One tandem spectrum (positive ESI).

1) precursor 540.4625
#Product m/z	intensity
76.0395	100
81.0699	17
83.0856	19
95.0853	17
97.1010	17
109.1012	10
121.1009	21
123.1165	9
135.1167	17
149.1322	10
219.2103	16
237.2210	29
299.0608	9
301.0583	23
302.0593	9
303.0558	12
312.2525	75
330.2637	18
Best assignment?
C32H62NO5+; most likely C32H61NO5 as [M+H]+. No structure assigned. Likely class: Carboxylic acids and derivatives. Estimated probability 0.98. Eluted at 721 s.
Possible structures for C32H61NO5 [M+H]+ (probability): CC(C)CCCCCCCCCCC(=O)OC(CCCCCCCCCCC(C)C)CC(=O)NCC(=O)O, p=0.09; CCCCCCCCCCCCCC(=O)OC(CCCCCCCCCCCCC)CC(=O)NCC(=O)O (in silico), p=0.07; other, p=0.84
Peaks: m/z 330.2637 C18H36NO4+; m/z 312.2525 C18H34NO3+; m/z 237.2210 C16H29O+; m/z 219.2103 C16H27+; m/z 149.1322 C11H17+; m/z 135.1167 C10H15+; m/z 123.1165 C9H15+; m/z 109.1012 C8H13+; m/z 97.1010 C7H13+; m/z 95.0853 C7H11+; m/z 83.0856 C6H11+; m/z 81.0699 C6H9+; m/z 76.0395 C2H6NO2+
